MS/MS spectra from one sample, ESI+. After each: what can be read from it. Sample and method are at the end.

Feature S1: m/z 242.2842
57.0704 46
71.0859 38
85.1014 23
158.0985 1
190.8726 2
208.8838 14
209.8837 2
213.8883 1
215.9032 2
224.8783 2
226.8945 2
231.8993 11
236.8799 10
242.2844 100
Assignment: Composition C16H36N+; not identified further. Likely class: Organonitrogen compounds. (p = 1.00). Observed at 6.3 min.
Peak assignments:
242.2844 = precursor
85.1014 = C6H13+ (C10H23N lost)
71.0859 = C5H11+ (C11H25N lost)
57.0704 = C4H9+ (C12H27N lost)

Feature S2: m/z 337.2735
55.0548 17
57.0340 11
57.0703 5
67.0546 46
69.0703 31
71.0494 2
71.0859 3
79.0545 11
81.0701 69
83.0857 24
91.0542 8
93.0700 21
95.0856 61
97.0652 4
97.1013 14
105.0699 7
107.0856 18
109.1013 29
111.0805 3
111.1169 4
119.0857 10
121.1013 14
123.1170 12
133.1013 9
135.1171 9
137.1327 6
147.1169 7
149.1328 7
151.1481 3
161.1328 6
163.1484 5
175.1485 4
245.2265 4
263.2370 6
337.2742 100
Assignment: Composition C21H37O3+; not identified further. (p = 1.00). Observed at 6.3 min.
Peak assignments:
337.2742 = precursor
263.2370 = C18H31O+ (C3H6O2 lost)
245.2265 = C18H29+ (C3H8O3 lost)
175.1485 = C13H19+ (C8H18O3 lost)
163.1484 = C12H19+ (C9H18O3 lost)
161.1328 = C12H17+ (C9H20O3 lost)
149.1328 = C11H17+ (C10H20O3 lost)
147.1169 = C11H15+ (C10H22O3 lost)
137.1327 = C10H17+
135.1171 = C10H15+
133.1013 = C10H13+
123.1170 = C9H15+
121.1013 = C9H13+
119.0857 = C9H11+
111.1169 = C8H15+
109.1013 = C8H13+
107.0856 = C8H11+
105.0699 = C8H9+
97.1013 = C7H13+
97.0652 = C6H9O+
95.0856 = C7H11+
93.0700 = C7H9+
91.0542 = C7H7+
83.0857 = C6H11+
81.0701 = C6H9+
79.0545 = C6H7+
71.0859 = C5H11+
69.0703 = C5H9+
67.0546 = C5H7+
57.0703 = C4H9+
57.0340 = C3H5O+
55.0548 = C4H7+

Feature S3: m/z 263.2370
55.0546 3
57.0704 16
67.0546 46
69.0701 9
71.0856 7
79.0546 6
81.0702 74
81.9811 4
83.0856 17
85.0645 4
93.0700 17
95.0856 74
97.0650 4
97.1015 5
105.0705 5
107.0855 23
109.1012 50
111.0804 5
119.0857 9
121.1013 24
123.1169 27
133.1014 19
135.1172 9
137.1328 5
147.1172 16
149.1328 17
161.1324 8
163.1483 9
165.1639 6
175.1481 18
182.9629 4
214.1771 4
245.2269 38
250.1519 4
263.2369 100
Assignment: Composition C18H31O+; not identified further. Likely class: Fatty Acyls. (p = 1.00). Observed at 6.3 min.
Peak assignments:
263.2369 = precursor
245.2269 = C18H29+ (H2O lost)
175.1481 = C13H19+ (C5H12O lost)
165.1639 = C12H21+ (C6H10O lost)
163.1483 = C12H19+ (C6H12O lost)
161.1324 = C12H17+ (C6H14O lost)
149.1328 = C11H17+ (C7H14O lost)
147.1172 = C11H15+ (C7H16O lost)
137.1328 = C10H17+ (C8H14O lost)
135.1172 = C10H15+ (C8H16O lost)
133.1014 = C10H13+ (C8H18O lost)
123.1169 = C9H15+ (C9H16O lost)
121.1013 = C9H13+ (C9H18O lost)
119.0857 = C9H11+ (C9H20O lost)
111.0804 = C7H11O+ (C11H20 lost)
109.1012 = C8H13+ (C10H18O lost)
107.0855 = C8H11+ (C10H20O lost)
105.0705 = C8H9+ (C10H22O lost)
97.1015 = C7H13+ (C11H18O lost)
97.0650 = C6H9O+ (C12H22 lost)
95.0856 = C7H11+ (C11H20O lost)
93.0700 = C7H9+ (C11H22O lost)
85.0645 = C5H9O+ (C13H22 lost)
83.0856 = C6H11+ (C12H20O lost)
81.0702 = C6H9+ (C12H22O lost)
79.0546 = C6H7+ (C12H24O lost)
71.0856 = C5H11+ (C13H20O lost)
69.0701 = C5H9+ (C13H22O lost)
67.0546 = C5H7+ (C13H24O lost)
57.0704 = C4H9+
55.0546 = C4H7+

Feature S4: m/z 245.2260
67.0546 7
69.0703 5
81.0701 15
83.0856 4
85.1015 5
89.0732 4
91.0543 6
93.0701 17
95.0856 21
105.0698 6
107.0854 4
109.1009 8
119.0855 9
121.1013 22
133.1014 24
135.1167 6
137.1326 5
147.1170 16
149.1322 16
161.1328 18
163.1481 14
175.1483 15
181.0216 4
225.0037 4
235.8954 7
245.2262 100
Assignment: Composition C18H29+; not identified further. (p = 1.00). Observed at 6.3 min.
Peak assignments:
245.2262 = precursor
175.1483 = C13H19+ (C5H10 lost)
163.1481 = C12H19+ (C6H10 lost)
161.1328 = C12H17+ (C6H12 lost)
149.1322 = C11H17+ (C7H12 lost)
147.1170 = C11H15+ (C7H14 lost)
137.1326 = C10H17+ (C8H12 lost)
135.1167 = C10H15+ (C8H14 lost)
133.1014 = C10H13+ (C8H16 lost)
121.1013 = C9H13+ (C9H16 lost)
119.0855 = C9H11+ (C9H18 lost)
109.1009 = C8H13+ (C10H16 lost)
107.0854 = C8H11+ (C10H18 lost)
105.0698 = C8H9+ (C10H20 lost)
95.0856 = C7H11+ (C11H18 lost)
93.0701 = C7H9+ (C11H20 lost)
91.0543 = C7H7+ (C11H22 lost)
85.1015 = C6H13+ (C12H16 lost)
83.0856 = C6H11+ (C12H18 lost)
81.0701 = C6H9+ (C12H20 lost)
69.0703 = C5H9+ (C13H20 lost)
67.0546 = C5H7+ (C13H22 lost)

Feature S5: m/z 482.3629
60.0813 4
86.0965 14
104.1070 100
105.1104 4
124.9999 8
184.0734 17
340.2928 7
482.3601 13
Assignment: C24H52NO6P, seen as [M+H]+: LPC O-16:0. The spectrum gives chain length, not branching or attachment site. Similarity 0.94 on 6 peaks. Observed at 6.4 min.
Peak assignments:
482.3601 = precursor
184.0734 = C5H15NO4P+
124.9999 = C2H6O4P+
104.1070 = C5H14NO+
86.0965 = C5H12N+
60.0813 = C3H10N+

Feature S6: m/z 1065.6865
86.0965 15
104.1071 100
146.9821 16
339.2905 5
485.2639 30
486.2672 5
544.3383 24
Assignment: Composition C52H104N2NaO14P2+; not identified further. (p = 0.99). Observed at 6.4 min.
Peak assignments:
146.9821 = C2H5NaO4P+
104.1071 = C5H14NO+
86.0965 = C5H12N+

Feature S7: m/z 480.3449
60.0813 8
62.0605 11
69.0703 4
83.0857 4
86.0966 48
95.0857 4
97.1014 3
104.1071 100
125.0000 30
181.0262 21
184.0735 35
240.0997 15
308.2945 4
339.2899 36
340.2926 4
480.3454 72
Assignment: Ion C24H51NO6P+, likely [M+H]+ of C24H50NO6P; structure open. (p = 0.93). Observed at 6.4 min.
Peak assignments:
480.3454 = precursor
339.2899 = C21H39O3+ (C3H12NO3P lost)
240.0997 = C8H19NO5P+
184.0735 = C5H15NO4P+
181.0262 = C5H10O5P+
125.0000 = C2H6O4P+
104.1071 = C5H14NO+
86.0966 = C5H12N+
83.0857 = C6H11+
69.0703 = C5H9+
62.0605 = C2H8NO+
60.0813 = C3H10N+

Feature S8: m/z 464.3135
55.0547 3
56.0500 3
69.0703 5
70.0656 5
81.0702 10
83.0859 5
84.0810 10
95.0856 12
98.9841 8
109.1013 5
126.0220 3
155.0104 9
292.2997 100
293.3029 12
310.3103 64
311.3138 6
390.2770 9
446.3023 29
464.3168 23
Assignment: Ion C23H47NO6P+, likely [M+H]+ of C23H46NO6P; structure open. (p = 0.98). Observed at 6.5 min.
Ranked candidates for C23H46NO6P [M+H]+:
CCCCCC=CCC=CCCCCCCCCNCCOP(=O)(O)OCC(O)CO (in silico) 0.13
none of these 0.87
Peak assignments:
464.3168 = precursor
446.3023 = C23H45NO5P+ (H2O lost)
390.2770 = C20H41NO4P+ (C3H6O2 lost)
310.3103 = C20H40NO+ (C3H7O5P lost)
292.2997 = C20H38N+ (C3H9O6P lost)
155.0104 = C3H8O5P+
109.1013 = C8H13+
98.9841 = H4O4P+
95.0856 = C7H11+
84.0810 = C5H10N+
83.0859 = C6H11+
81.0702 = C6H9+
70.0656 = C4H8N+
69.0703 = C5H9+

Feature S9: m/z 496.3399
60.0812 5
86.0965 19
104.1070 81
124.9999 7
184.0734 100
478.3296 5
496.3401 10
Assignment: LPC 16:0, C24H50NO7P, [M+H]+; lysophosphatidylcholine by its class-specific fragments. Observed at 6.5 min.
Peak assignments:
496.3401 = precursor
478.3296 = C24H49NO6P+ (H2O lost)
184.0734 = C5H15NO4P+
124.9999 = C2H6O4P+
104.1070 = C5H14NO+
86.0965 = C5H12N+
60.0812 = C3H10N+

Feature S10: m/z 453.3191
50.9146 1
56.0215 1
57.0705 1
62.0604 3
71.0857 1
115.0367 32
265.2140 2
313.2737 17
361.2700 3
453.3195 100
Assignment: Ion C24H46NaO6+, likely [M+Na]+ of C24H46O6; structure open. (p = 0.92). Observed at 6.5 min.
Peak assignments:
453.3195 = precursor
361.2700 = C21H38NaO3+ (C3H8O3 lost)
313.2737 = C19H37O3+ (C5H9NaO3 lost)
265.2140 = C15H30NaO2+ (C9H16O4 lost)
115.0367 = C3H8NaO3+
71.0857 = C5H11+
57.0705 = C4H9+

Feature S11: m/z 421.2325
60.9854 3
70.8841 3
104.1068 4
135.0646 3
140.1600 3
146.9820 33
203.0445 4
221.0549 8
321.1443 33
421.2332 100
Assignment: Ion C18H39NaO7P+, likely [M+Na]+ of C18H39O7P; structure open. Likely class: Organic phosphoric acids and derivatives. (p = 0.99). Observed at 6.5 min.
Ranked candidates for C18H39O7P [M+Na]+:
Tri(butoxyethyl)phosphate, CCCCOCCOP(=O)(OCCOCCCC)OCCOCCCC 0.17
none of these 0.83
Peak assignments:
421.2332 = precursor
321.1443 = C12H27NaO6P+ (C6H12O lost)
221.0549 = C6H15NaO5P+
203.0445 = C6H13NaO4P+
146.9820 = C2H5NaO4P+
135.0646 = C5H11O4+

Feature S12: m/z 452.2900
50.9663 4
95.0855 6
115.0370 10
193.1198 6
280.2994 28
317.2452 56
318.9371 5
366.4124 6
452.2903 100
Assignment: No confident match or formula. Observed at 6.6 min.

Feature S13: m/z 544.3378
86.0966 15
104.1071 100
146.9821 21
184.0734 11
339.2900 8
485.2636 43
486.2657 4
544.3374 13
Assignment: C26H52NO7P, seen as [M+Na]+: LPC 18:1. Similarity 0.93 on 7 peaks. Observed at 6.6 min.
Peak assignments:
544.3374 = precursor
485.2636 = C23H43NaO7P+ (C3H9N lost)
339.2900 = C21H39O3+
146.9821 = C2H5NaO4P+
104.1071 = C5H14NO+
86.0966 = C5H12N+

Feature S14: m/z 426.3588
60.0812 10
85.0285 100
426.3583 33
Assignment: Composition C25H48NO4+; not identified further. (p = 1.00). Observed at 6.6 min.
Peak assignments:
426.3583 = precursor
85.0285 = C4H5O2+
60.0812 = C3H10N+

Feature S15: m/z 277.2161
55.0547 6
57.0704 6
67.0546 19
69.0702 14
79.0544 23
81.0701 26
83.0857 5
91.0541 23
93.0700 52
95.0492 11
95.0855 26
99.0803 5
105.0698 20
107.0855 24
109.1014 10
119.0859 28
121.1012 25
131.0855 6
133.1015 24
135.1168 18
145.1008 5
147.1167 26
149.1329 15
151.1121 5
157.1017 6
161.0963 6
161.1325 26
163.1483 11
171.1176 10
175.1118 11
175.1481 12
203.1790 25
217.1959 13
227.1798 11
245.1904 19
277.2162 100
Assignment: Composition C18H29O2+; not identified further. (p = 1.00). Observed at 6.6 min.
Peak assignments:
277.2162 = precursor
245.1904 = C17H25O+ (CH4O lost)
227.1798 = C17H23+ (CH6O2 lost)
217.1959 = C16H25+ (C2H4O2 lost)
203.1790 = C15H23+ (C3H6O2 lost)
175.1481 = C13H19+ (C5H10O2 lost)
175.1118 = C12H15O+ (C6H14O lost)
163.1483 = C12H19+ (C6H10O2 lost)
161.1325 = C12H17+ (C6H12O2 lost)
161.0963 = C11H13O+ (C7H16O lost)
151.1121 = C10H15O+ (C8H14O lost)
149.1329 = C11H17+ (C7H12O2 lost)
147.1167 = C11H15+ (C7H14O2 lost)
145.1008 = C11H13+ (C7H16O2 lost)
135.1168 = C10H15+ (C8H14O2 lost)
133.1015 = C10H13+ (C8H16O2 lost)
131.0855 = C10H11+ (C8H18O2 lost)
121.1012 = C9H13+ (C9H16O2 lost)
119.0859 = C9H11+ (C9H18O2 lost)
109.1014 = C8H13+ (C10H16O2 lost)
107.0855 = C8H11+ (C10H18O2 lost)
105.0698 = C8H9+ (C10H20O2 lost)
99.0803 = C6H11O+ (C12H18O lost)
95.0855 = C7H11+ (C11H18O2 lost)
95.0492 = C6H7O+ (C12H22O lost)
93.0700 = C7H9+ (C11H20O2 lost)
91.0541 = C7H7+ (C11H22O2 lost)
83.0857 = C6H11+ (C12H18O2 lost)
81.0701 = C6H9+ (C12H20O2 lost)
79.0544 = C6H7+ (C12H22O2 lost)
69.0702 = C5H9+
67.0546 = C5H7+
57.0704 = C4H9+
55.0547 = C4H7+

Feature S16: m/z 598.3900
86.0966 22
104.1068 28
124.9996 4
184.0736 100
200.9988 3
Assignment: LPC 24:5, C32H56NO7P, [M+H]+; lysophosphatidylcholine by its class-specific fragments. Observed at 6.6 min.
Peak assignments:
184.0736 = C5H15NO4P+
124.9996 = C2H6O4P+
104.1068 = C5H14NO+
86.0966 = C5H12N+

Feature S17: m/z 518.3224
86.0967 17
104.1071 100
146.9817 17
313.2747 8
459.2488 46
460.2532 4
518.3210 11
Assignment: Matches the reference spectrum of LPC 16:0: C24H50NO7P, ion [M+Na]+. Branching and the place of the chain on the backbone are not determined. Observed at 6.7 min.
Peak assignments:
518.3210 = precursor
459.2488 = C21H41NaO7P+ (C3H9N lost)
313.2747 = C19H37O3+
146.9817 = C2H5NaO4P+
104.1071 = C5H14NO+
86.0967 = C5H12N+

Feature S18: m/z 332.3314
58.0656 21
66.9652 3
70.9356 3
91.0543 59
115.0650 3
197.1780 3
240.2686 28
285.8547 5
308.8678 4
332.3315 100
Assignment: Benzyl-dimethyl-tetradecylammonium, CCCCCCCCCCCCCC[N+](C)(C)Cc1ccccc1 or a close isomer (C23H42N, [M]+). Likely class: Benzene and substituted derivatives. (p = 0.95). Observed at 6.7 min.
Ranked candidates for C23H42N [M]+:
Benzyl-dimethyl-tetradecylammonium, CCCCCCCCCCCCCC[N+](C)(C)Cc1ccccc1 0.95
none of these 0.05
Peak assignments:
332.3315 = precursor
240.2686 = C16H34N+ (C7H8 lost)
91.0543 = C7H7+
58.0656 = C3H8N+

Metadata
Source: Mus musculus
Instrument: Q Exactive
Method: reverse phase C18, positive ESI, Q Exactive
Extract: methanol-water (1:1)
Project: ABX 3D Mouse Plates 1-16
Tags: 3DMouse
Accession: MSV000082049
